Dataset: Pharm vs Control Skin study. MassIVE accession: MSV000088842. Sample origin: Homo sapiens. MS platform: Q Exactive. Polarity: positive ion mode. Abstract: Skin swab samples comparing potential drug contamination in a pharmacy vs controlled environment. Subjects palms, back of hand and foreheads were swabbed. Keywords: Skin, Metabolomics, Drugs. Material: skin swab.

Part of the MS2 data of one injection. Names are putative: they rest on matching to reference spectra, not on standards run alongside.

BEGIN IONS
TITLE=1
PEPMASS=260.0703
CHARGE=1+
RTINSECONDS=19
95.0605 999 C5H7N2+ loss of C4H7NO4S
139.0503 153 C6H7N2O2+ loss of C3H7NO2S
149.0123 134
122.0269 116 C3H8NO2S+ loss of C6H6N2O2
260.0706 90 precursor
84.0810 82 C5H10N+ loss of C4H4N2O4S
121.0397 80 C6H5N2O+ loss of C3H9NO3S
131.0533 74 C6H11OS+ loss of C3H3N3O3
70.0656 64 C4H8N+ loss of C5H6N2O4S
130.0502 56 C5H8NO3+ loss of C4H6N2OS
131.0015 54
129.1021 48 C6H13N2O+ loss of C3HNO3S
224.1800 41
84.0446 41 C4H6NO+ loss of C5H8N2O3S
165.1051 38
END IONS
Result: Best ion formula, uncertain: C9H14N3O4S+.
Candidates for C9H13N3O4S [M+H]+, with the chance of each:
- 0.49 NC(CSC(CC(=O)O)c1c[nH]cn1)C(=O)O
- 0.51 not listed

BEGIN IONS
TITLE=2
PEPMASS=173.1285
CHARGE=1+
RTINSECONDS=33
100.0758 999 C5H10NO+ loss of C3H7NO
99.0917 303 C5H11N2+ loss of C3H6O2
117.1023 262 C5H13N2O+ loss of C3H4O
155.1068 208
99.0808 180 C6H11O+ loss of C2H6N2O
127.0757 175 C7H11O2+ loss of CH6N2
109.0649 163 C7H9O+ loss of CH8N2O
97.0650 154 C6H9O+ loss of C2H8N2O
137.0599 148
99.0443 120 C5H7O2+ loss of C3H10N2
155.0702 94
81.0702 88 C6H9+ loss of C2H8N2O2
95.0857 79 C7H11+ loss of CH6N2O2
85.0649 76 C5H9O+ loss of C3H8N2O
93.0702 75 C7H9+ loss of CH8N2O2
57.0341 63 C3H5O+ loss of C5H12N2O
95.0494 60 C6H7O+ loss of C2H10N2O
111.0808 49 C7H11O+ loss of CH6N2O
71.0495 48 C4H7O+ loss of C4H10N2O
109.1012 44
79.0545 41 C6H7+ loss of C2H10N2O2
83.0492 41 C5H7O+ loss of C3H10N2O
END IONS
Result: Ion C8H17N2O2+, likely [M+H]+ of C8H16N2O2; structure open.
Candidates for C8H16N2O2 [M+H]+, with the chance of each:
- 0.08 N-[2-(propanoylamino)ethyl]propanamide, CCC(=O)NCCNC(=O)CC
- 0.07 CCC(=O)NCCCCNC=O (in silico)
- 0.85 not listed

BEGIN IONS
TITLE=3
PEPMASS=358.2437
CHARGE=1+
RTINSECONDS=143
89.0598 999 C4H9O2+
133.0860 561 C6H13O3+
341.2173 177 C15H33O8+ loss of NH3
177.1120 140 C8H17O4+ loss of C7H19NO4
59.0497 96 C3H7O+
87.0442 80 C4H7O2+
195.1237 49 C8H19O5+ loss of C7H17NO3
191.1283 41 C9H19O4+ loss of C6H17NO4
129.0911 35
99.0444 32
END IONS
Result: Ion C15H36NO8+, likely [M+NH4]+ of C15H32O8; structure open. Class: Organooxygen compounds.
Candidates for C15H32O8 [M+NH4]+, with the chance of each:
- 0.30 COCCOCCOCCOCCOCCOCCOCCO
- 0.19 OCCCOCCOCCOCCOCCOCCOCCO
- 0.17 CC(O)COCCOCCOCCOCCOCCOCCO
- 0.03 CC(CO)OCCOCCOCCOCCOCCOCCO (in silico)
- 0.31 not listed

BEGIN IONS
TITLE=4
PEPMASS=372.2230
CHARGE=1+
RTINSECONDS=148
89.0598 999 C4H9O2+
73.0287 769 C3H5O2+
133.0862 689 C6H13O3+
327.2014 244 C14H31O8+ loss of CH3NO
177.1125 103 C8H17O4+ loss of C7H17NO5
355.1969 58 C15H31O9+ loss of NH3
87.0441 38
117.0546 35
103.0754 33
297.9913 32
121.0930 31
198.7640 30
103.0387 27
112.1039 26
100.9483 26
END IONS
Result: Ion C15H34NO9+, likely [M+NH4]+ of C15H30O9; structure open.
Candidates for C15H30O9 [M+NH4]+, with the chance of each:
- 0.22 O=COCCOCCOCCOCCOCCOCCOCCO (in silico)
- 0.05 O=C(O)CCOCCOCCOCCOCCOCCOCCO
- 0.73 not listed

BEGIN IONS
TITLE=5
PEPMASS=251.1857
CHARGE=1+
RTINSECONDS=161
59.0497 999 C3H7O+ loss of C9H20O4
117.0911 134 C6H13O2+ loss of C6H14O3
86.0966 80
57.0340 67 C3H5O+ loss of C9H22O4
123.0805 40
85.0651 37
233.1182 33
99.0441 29
145.1014 28
93.0701 28
173.0966 26
175.1117 22
109.0653 22
191.1070 20
END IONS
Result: Ion C12H27O5+, likely [M+H]+ of C12H26O5; structure open.
Candidates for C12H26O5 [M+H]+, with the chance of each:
- 0.48 Tetrapropylene glycol, CC(O)COC(C)COC(C)COC(C)CO
- 0.05 CC(O)COCC(C)OC(C)COCC(C)O
- 0.04 1-[2-[2-(2-hydroxypropoxy)propoxy]propoxy]propan-2-ol, CC(O)COCC(C)OCC(C)OCC(C)O
- 0.04 CC(O)COC(C)COCC(C)OCC(C)O
- 0.39 not listed

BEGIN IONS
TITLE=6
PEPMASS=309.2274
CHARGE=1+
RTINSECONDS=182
59.0497 999 C3H7O+
291.1340 681
117.0911 175 C6H13O2+ loss of C9H20O4
71.0859 105 C5H11+
99.0804 103 C6H11O+
121.0397 98
123.0804 81 C8H11O+ loss of C7H22O5
57.0340 67 C3H5O+
99.0442 61 C5H7O2+
273.1237 61
125.0962 56 C8H13O+ loss of C7H20O5
85.0649 52 C5H9O+
121.1012 51 C9H13+ loss of C6H20O6
107.0857 46 C8H11+
173.1323 40
109.0652 36
133.1016 35
175.1338 35
93.0699 34
209.1538 34
291.1967 34
95.0855 32
END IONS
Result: Ion C15H33O6+, likely [M+H]+ of C15H32O6; structure open.

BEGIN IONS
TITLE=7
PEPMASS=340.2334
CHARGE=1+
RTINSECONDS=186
89.0599 999 C4H9O2+
133.0861 400 C6H13O3+
177.1123 165 C8H17O4+ loss of C7H17NO3
87.0442 135 C4H7O2+
131.0703 66 C6H11O3+
END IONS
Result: Ion C15H34NO7+, likely [M+NH4]+ of C15H30O7; structure open.
Candidates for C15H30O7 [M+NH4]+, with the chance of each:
- 0.17 C=C(C)OCCOCCOCCOCCOCCOCCO
- 0.09 CC=COCCOCCOCCOCCOCCOCCO
- 0.05 CC1(C)OCCOCCOCCOCCOCCOCCO1 (in silico)
- 0.69 not listed

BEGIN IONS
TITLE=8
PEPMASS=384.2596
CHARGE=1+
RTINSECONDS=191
89.0599 999 C4H9O2+
133.0861 614 C6H13O3+
87.0442 185 C4H7O2+
177.1123 80 C8H17O4+
131.0708 49 C6H11O3+
184.0735 46
175.0972 29
221.1389 23
END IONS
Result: Ion C17H38NO8+, likely [M+NH4]+ of C17H34O8; structure open.
Candidates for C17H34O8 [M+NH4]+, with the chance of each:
- 0.20 C=C(C)OCCOCCOCCOCCOCCOCCOCCO
- 0.15 CC1(C)OCCOCCOCCOCCOCCOCCOCCO1 (in silico)
- 0.65 not listed

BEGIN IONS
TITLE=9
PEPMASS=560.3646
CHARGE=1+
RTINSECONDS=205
89.0598 999 C4H9O2+
133.0860 516 C6H13O3+
87.0441 333 C4H7O2+
177.1120 87 C8H17O4+
131.0705 73 C6H11O3+
175.0965 35
73.0653 34
113.0600 26
73.0288 25
345.1512 21
354.7597 20
END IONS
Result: Ion C25H54NO12+, likely [M+NH4]+ of C25H50O12; structure open.
Candidates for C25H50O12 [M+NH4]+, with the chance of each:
- 0.44 C=CCOCCOCCOCCOCCOCCOCCOCCOCCOCCOCCOCCO
- 0.05 CC(C)(C)OC(=O)CCOCCOCCOCCOCCOCCOCCOCCOCCOCCO
- 0.03 C=C(C)OCCOCCOCCOCCOCCOCCOCCOCCOCCOCCOCCO (in silico)
- 0.48 not listed

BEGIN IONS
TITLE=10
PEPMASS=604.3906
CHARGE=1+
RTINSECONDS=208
89.0598 999 C4H9O2+
133.0858 451 C6H13O3+
87.0442 448 C4H7O2+
395.3795 63
516.0490 56
177.1122 54 C8H17O4+
129.8499 48
299.1430 47 C22H19O+
70.0522 45
140.0916 42
END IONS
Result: Ion C27H58NO13+, likely [M+NH4]+ of C27H54O13; structure open.
Candidates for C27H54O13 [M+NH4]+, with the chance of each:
- 0.29 CC(C)(C)OC(=O)CCOCCOCCOCCOCCOCCOCCOCCOCCOCCOCCO
- 0.14 C=CCOCCOCCOCCOCCOCCOCCOCCOCCOCCOCCOCCOCCO
- 0.08 COC(=O)CCOCCOCCOCCOCCOCCOCCOCCOCCOCCOCCOC(C)C
- 0.49 not listed

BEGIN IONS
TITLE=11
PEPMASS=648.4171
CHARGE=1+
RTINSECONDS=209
89.0598 999 C4H9O2+
87.0442 476 C4H7O2+
133.0858 373 C6H13O3+
131.0702 58 C6H11O3+
91.8907 56
409.5022 47
244.8059 42
129.0909 41 C7H13O2+
114.0078 39
117.0918 39
END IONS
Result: Ion C29H62NO14+, likely [M+NH4]+ of C29H58O14; structure open.
Candidates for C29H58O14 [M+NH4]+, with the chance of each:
- 0.24 COC(=O)CCOCCOCCOCCOCCOCCOCCOCCOCCOCCOCCOCCOC(C)C
- 0.20 C=CCOCCOCCOCCOCCOCCOCCOCCOCCOCCOCCOCCOCCOCCO
- 0.07 CC(C)(C)OC(=O)CCOCCOCCOCCOCCOCCOCCOCCOCCOCCOCCOCCO
- 0.49 not listed

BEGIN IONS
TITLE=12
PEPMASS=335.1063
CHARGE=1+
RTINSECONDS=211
160.0429 999 C6H10NO2S+ loss of C10H9NO2
176.0708 850 C10H10NO2+ loss of C6H9NO2S
114.0374 278 C5H8NS+
91.0543 85 C7H7+ benzyl/tropylium
98.0238 59 C4H4NO2+
189.0694 58
125.0957 21
END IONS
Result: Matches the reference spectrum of Penicillin G. Formula C16H18N2O4S, ion [M+H]+, structure CC1(C)SC2C(NC(=O)Cc3ccccc3)C(=O)N2C1C(=O)O.

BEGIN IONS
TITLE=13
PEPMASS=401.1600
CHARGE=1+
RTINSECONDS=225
83.0857 999 C6H11+
97.1013 677 C7H13+
125.0961 635 C8H13O+
111.0805 442 C7H11O+
55.0548 362 C4H7+
175.0967 313 C8H15O4+
189.1124 292 C9H17O4+
157.0861 225 C8H13O3+
227.1274 205 C12H19O4+ loss of C10H6O3
213.1125 195 C11H17O4+ loss of C11H8O3
107.0858 193 C8H11+
249.1131 152 C14H17O4+ loss of C8H8O3
93.0700 150 C7H9+
151.0393 145 C8H7O3+
167.0706 142 C9H11O3+
69.0702 139 C5H9+
81.0701 129 C6H9+
171.1026 108 C9H15O3+
79.0544 103 C6H7+
67.0544 89 C5H7+
123.0438 88 C7H7O2+
71.0497 84 C4H7O+
END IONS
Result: Formula only (level 4): C22H24O7, [M+H]+.

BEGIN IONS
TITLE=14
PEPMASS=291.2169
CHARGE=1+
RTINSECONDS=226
57.0340 999 C3H5O+
59.0497 208 C3H7O+
157.1225 189 C9H17O2+ loss of C6H14O3
99.0804 115 C6H11O+ loss of C9H20O4
115.0756 96 C6H11O2+ loss of C9H20O3
81.0701 80 C6H9+
99.0440 64 C5H7O2+ loss of C10H24O3
273.1850 47
149.0970 47 C10H13O+ loss of C5H18O4
109.0650 46 C7H9O+ loss of C8H22O4
159.1169 40 C12H15+ loss of C3H16O5
245.1183 39
161.0964 37
135.0808 36
107.0855 34
97.0648 33
157.1016 32
245.1910 31
117.0913 31
171.1166 30
95.0491 30
119.0855 29
END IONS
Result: Composition C15H31O5+; not identified further. May be an in-source fragment.

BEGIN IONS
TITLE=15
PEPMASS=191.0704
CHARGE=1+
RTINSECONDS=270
145.0650 999 C10H9O+ loss of CH2O2
173.0600 745 C11H9O2+ loss of H2O
117.0699 225 C9H9+ loss of C2H2O3
191.0701 47 precursor
163.0760 40 C10H11O2+ loss of CO
133.1015 40
119.0855 34
115.0541 23
147.0807 21
END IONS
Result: Composition C11H11O3+; not identified further.
Candidates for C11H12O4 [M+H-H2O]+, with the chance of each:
- 0.30 Benzylsuccinic acid, O=C(O)CC(Cc1ccccc1)C(=O)O
- 0.70 not listed

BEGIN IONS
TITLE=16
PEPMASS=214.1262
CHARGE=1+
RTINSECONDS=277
102.0009 999 C3H4NOS+ loss of C8H16
214.1263 454 precursor
57.0704 197 C4H9+ loss of C7H11NOS
71.0859 191 C5H11+ loss of C6H9NOS
END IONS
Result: C11H19NOS, seen as [M+H]+; assigned to Octhilinone, CCCCCCCCn1sccc1=O.
Candidates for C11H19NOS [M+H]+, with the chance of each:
- 0.97 Octhilinone, CCCCCCCCn1sccc1=O
- 0.03 not listed

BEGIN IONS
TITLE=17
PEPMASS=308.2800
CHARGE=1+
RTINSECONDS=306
89.0599 999
151.0967 993 C6H15O4+ loss of C10H23N
85.1014 544 C6H13+
71.0859 542 C5H11+
57.0704 387 C4H9+
291.2535 331 C16H35O4+ loss of NH3
133.0860 313
123.0805 113 C8H11O+ loss of C8H27NO3
124.0838 87
166.0949 72
105.0702 63 C8H9+
99.1169 59 C7H15+
107.0703 48 C4H11O3+
81.0701 47 C6H9+
106.0733 46
91.8935 43
290.1834 42
192.9422 41
240.7263 39
244.2184 36
105.1388 34
END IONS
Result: Ion C16H38NO4+, likely [M+NH4]+ of C16H34O4; structure open. Class: Organooxygen compounds.
Candidates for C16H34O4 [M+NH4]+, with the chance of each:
- 0.49 2-[2-(2-decoxyethoxy)ethoxy]ethanol, CCCCCCCCCCOCCOCCOCCO
- 0.14 2-[2-[2-(8-methylnonoxy)ethoxy]ethoxy]ethanol, CC(C)CCCCCCCOCCOCCOCCO
- 0.06 2-[2-[2-(3-methylnonoxy)ethoxy]ethoxy]ethanol, CCCCCCC(C)CCOCCOCCOCCO
- 0.04 2-[2-[2-(7-methylnonoxy)ethoxy]ethoxy]ethanol, CCC(C)CCCCCCOCCOCCOCCO
- 0.27 not listed

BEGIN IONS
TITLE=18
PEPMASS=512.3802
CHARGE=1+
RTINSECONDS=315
227.2009 999 C14H27O2+
89.0599 402 C4H9O2+
133.0862 198 C6H13O3+
57.0705 98 C4H9+
71.0858 79 C5H11+
85.1013 57 C6H13+
101.0597 38
145.0859 28
177.1123 26
257.2485 22
87.0441 22
END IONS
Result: Ion C25H54NO9+, likely [M+NH4]+ of C25H50O9; structure open.

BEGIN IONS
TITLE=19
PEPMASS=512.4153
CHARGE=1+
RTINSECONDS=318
89.0598 999 C4H9O2+
227.2009 592
133.0860 492 C6H13O3+
71.0859 219 C5H11+
57.0704 216 C4H9+
85.1014 192 C6H13+
177.1123 110 C8H17O4+
73.0651 50 C4H9O+
117.0910 41 C6H13O2+
327.2016 38 C14H31O8+ loss of C12H27N
87.0443 38 C4H7O2+
257.2476 37 C16H33O2+
495.3906 36 C26H55O8+ loss of NH3
97.1013 30 C7H13+
301.2733 29
111.1170 27 C8H15+
69.0703 24 C5H9+
83.0857 23 C6H11+
END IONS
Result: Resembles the [M+NH4]+ spectrum of Polidocanol (CCCCCCCCCCCCOCCOCCOCCOCCOCCOCCOCCOCCOCCO, m/z 600.4681); the precursor differs by -C4H8O2. Ion C26H58NO8+, neutral C26H54O8. The formula is firmer than the structure.

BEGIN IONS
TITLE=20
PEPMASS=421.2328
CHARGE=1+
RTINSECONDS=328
421.2328 999 precursor
146.9819 486 C2H5NaO4P+
321.1440 355 C12H27NaO6P+ loss of C6H12O
221.0554 150 C6H15NaO5P+
203.0450 69 C6H13NaO4P+
141.0888 20 C6H14NaO2+
120.9667 17
91.8907 11
END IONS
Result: Ion C18H39NaO7P+, likely [M+Na]+ of C18H39O7P; structure open. Class: Organic phosphoric acids and derivatives.
Candidates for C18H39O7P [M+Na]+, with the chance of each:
- 0.17 Tri(butoxyethyl)phosphate, CCCCOCCOP(=O)(OCCOCCCC)OCCOCCCC
- 0.83 not listed

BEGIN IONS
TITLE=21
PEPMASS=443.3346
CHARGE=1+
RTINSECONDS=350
443.3346 999 precursor
89.0599 173
97.0649 146 C6H9O+
125.0598 129 C7H9O2+
151.0969 102 C6H15O4+
81.0703 88 C6H9+
347.3183 82
265.2520 68
174.9156 63
57.0705 58 C4H9+
69.0703 55 C5H9+
147.1194 53
356.9437 53
71.0860 52 C5H11+
END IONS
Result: Ion C23H48NaO6+, likely [M+Na]+ of C23H48O6; structure open. Class: Organooxygen compounds. This ion alone may not settle the call.

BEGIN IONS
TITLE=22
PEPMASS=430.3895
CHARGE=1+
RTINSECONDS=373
311.2945 999 C20H39O2+ loss of C5H13NO2
430.3881 265 precursor
95.0857 61 C7H11+
57.0704 45 C4H9+
194.9367 39
106.0476 35
END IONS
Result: Composition C25H52NO4+; not identified further.
Candidates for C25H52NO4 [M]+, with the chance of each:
- 0.36 bis(2-hydroxyethyl)-methyl-(2-octadecanoyloxyethyl)azanium, CCCCCCCCCCCCCCCCCC(=O)OCC[N+](C)(CCO)CCO
- 0.64 not listed
